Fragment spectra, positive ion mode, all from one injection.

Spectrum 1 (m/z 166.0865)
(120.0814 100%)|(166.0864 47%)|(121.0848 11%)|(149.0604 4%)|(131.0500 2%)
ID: [M+H]+ of C9H11NO2: Phenylalanine, NC(Cc1ccccc1)C(=O)O. Class: Carboxylic acids and derivatives. Elutes at 32 s.
Candidates for C9H11NO2 [M+H]+, with the chance of each: Phenylalanine, NC(Cc1ccccc1)C(=O)O (0.93) | none of these (0.07)
Peaks: 120.0814: C8H10N+ phenylalanine immonium | 149.0604: C9H9O2+ (NH3 lost) | 166.0864: precursor

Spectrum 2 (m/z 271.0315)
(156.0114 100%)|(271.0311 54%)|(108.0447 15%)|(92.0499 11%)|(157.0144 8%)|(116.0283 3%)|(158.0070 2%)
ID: C9H10N4O2S2, seen as [M+H]+. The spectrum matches sulfamethizole, Cc1nnc(NS(=O)(=O)c2ccc(N)cc2)s1 (MSI level 2). Class: Benzene and substituted derivatives. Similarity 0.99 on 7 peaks. Elutes at 136 s.
Peaks: 92.0499: C6H6N+ from *c1ccc(N)cc1 | 108.0447: C6H6NO+ | 116.0283: C3H6N3S+ | 156.0114: C6H6NO2S+ from *S(=O)(=O)c1ccc(N)cc1 | 271.0311: precursor

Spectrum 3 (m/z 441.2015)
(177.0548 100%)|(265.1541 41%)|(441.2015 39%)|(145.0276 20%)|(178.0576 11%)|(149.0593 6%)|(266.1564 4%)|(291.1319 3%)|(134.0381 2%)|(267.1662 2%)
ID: Diferuloyl putrescine, C24H28N2O6, [M+H]+, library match (level 2). SMILES COc1cc(C=CC(=O)NCCCCNC(=O)C=Cc2ccc(O)c(OC)c2)ccc1O. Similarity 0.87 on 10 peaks. Elutes at 211 s.
Peaks: 145.0276: C9H5O2+ | 149.0593: C9H9O2+ from *C=Cc1ccc(O)c(OC)c1 | 177.0548: C10H9O3+ feruloyl acylium | 265.1541: C14H21N2O3+ from *NCCCCNC(=O)C=Cc1ccc(O)c(OC)c1 | 441.2015: precursor

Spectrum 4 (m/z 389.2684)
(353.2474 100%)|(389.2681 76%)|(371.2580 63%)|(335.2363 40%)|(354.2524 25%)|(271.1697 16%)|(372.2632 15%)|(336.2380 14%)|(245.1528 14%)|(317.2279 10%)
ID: Composition C24H37O4+; not identified further. Class: Steroids and steroid derivatives. Elutes at 256 s.
Peaks: 245.1528: C16H21O2+ | 271.1697: C18H23O2+ | 335.2363: C24H31O+ (3 H2O lost) | 353.2474: C24H33O2+ (2 H2O lost) | 371.2580: C24H35O3+ (H2O lost) | 389.2681: precursor

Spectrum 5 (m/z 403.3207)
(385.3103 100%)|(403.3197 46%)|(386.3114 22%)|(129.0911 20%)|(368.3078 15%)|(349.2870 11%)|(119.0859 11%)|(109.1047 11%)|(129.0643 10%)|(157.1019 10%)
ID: Composition C26H43O3+; not identified further. Elutes at 269 s.
Peaks: 119.0859: C9H11+ | 129.0911: C7H13O2+ | 157.1019: C12H13+ | 368.3078: C26H40O+• | 385.3103: C26H41O2+ (H2O lost) | 403.3197: precursor

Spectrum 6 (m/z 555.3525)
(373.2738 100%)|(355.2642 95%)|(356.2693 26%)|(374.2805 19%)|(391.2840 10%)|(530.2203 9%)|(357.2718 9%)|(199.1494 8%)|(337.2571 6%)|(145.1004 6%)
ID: C30H51O9+; most likely C30H50O9 as [M+H]+. No structure assigned. Class: Steroids and steroid derivatives. Elutes at 270 s.
Peaks: 145.1004: C11H13+ | 373.2738: C24H37O3+ | 374.2805: C24H38O3+• | 391.2840: C24H39O4+

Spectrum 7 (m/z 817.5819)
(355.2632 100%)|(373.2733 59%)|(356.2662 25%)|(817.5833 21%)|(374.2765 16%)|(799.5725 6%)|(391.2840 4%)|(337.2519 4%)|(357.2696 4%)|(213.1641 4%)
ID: Composition C48H81O10+; not identified further. Class: Steroids and steroid derivatives. Elutes at 274 s.
Candidates for C24H40O5 [2M+H]+, with the chance of each: cholic acid, CC(CCC(=O)O)C1CCC2C3C(O)CC4CC(O)CCC4(C)C3CC(O)C12C (0.30) | none of these (0.70)
Peaks: 337.2519: C24H33O+ | 355.2632: C24H35O2+ | 373.2733: C24H37O3+ | 391.2840: C24H39O4+ | 799.5725: C48H79O9+ (H2O lost) | 817.5833: precursor

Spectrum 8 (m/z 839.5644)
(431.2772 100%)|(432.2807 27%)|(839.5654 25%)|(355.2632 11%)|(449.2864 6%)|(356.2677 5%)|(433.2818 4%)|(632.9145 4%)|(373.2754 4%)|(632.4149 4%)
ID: Composition C48H80NaO10+; not identified further. Class: Steroids and steroid derivatives. Elutes at 274 s.
Peaks: 355.2632: C24H35O2+ | 431.2772: C24H40NaO5+ | 449.2864: C24H42NaO6+ | 839.5654: precursor

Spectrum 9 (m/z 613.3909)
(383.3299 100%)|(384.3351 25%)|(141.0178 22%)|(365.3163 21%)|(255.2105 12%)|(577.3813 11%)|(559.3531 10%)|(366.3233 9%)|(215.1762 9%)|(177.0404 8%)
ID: No annotation. Elutes at 292 s.

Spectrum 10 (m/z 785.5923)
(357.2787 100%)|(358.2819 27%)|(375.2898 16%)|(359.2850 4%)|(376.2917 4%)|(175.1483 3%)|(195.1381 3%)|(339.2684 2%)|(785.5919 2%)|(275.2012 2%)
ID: Composition C48H81O8+; not identified further. Class: Steroids and steroid derivatives. Elutes at 314 s.
Peaks: 357.2787: C24H37O2+ | 375.2898: C24H39O3+ | 785.5919: precursor

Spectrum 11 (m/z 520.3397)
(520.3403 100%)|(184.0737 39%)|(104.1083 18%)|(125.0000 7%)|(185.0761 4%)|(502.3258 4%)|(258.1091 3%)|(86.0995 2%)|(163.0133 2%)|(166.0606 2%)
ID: Level 3: LPC 18:2 | C26H50NO7P | [M+H]+. Elutes at 352 s.
Peaks: 125.0000: C2H6O4P+ | 184.0737: C5H15NO4P+ | 520.3403: precursor

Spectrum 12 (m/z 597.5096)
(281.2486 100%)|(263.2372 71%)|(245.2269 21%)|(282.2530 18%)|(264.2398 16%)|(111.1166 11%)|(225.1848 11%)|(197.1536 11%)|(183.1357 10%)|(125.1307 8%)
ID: Composition C36H69O6+; not identified further. Class: Fatty Acyls. Elutes at 360 s.
Peaks: 111.1166: C8H15+ | 197.1536: C12H21O2+ | 225.1848: C14H25O2+ | 245.2269: C18H29+ | 263.2372: C18H31O+ | 281.2486: C18H33O2+

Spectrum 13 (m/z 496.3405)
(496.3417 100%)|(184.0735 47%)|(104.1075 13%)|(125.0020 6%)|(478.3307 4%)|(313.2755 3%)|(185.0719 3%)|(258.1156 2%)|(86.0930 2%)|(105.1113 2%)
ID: lysophosphatidylcholine; LPC 16:0; C24H50NO7P; [M+H]+. Elutes at 368 s.
Peaks: 104.1075: C5H14NO+ | 184.0735: C5H15NO4P+ | 478.3307: C24H49NO6P+ (H2O lost) | 496.3417: precursor

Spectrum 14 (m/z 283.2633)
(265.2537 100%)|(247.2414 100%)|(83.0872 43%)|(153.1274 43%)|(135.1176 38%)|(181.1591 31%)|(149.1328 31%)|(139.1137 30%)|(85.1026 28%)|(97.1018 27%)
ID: Composition C18H35O2+; not identified further. Elutes at 380 s.
Peaks: 97.1018: C7H13+ | 135.1176: C10H15+ | 149.1328: C11H17+ | 153.1274: C10H17O+ | 181.1591: C12H21O+ | 247.2414: C18H31+ (2 H2O lost) | 265.2537: C18H33O+ (H2O lost)

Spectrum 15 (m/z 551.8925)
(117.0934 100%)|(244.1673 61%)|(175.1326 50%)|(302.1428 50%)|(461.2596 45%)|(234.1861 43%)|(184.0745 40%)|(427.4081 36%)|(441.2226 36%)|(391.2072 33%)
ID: No confident match or formula. Elutes at 413 s.

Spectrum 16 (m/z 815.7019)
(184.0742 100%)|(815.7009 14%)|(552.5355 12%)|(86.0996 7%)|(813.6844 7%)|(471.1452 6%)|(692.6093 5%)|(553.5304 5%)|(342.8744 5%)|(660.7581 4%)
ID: Lipid: SM 42:1;O2 (C47H95N2O6P, [M+H]+). Elutes at 416 s.
Peaks: 184.0742: C5H15NO4P+ | 552.5355: C35H70NO3+ | 553.5304: C34H69N2O3+ | 815.7009: precursor

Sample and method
Organism or sample type: Homo sapiens
Instrument: impact
Study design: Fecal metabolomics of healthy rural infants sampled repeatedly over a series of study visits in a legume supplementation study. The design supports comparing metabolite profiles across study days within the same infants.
Extract: ethanol-water (9:1)
Clinical group: healthy
Time: day 6
Method: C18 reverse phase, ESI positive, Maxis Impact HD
Material: feces
Title: Malawi Legume Study
Accession: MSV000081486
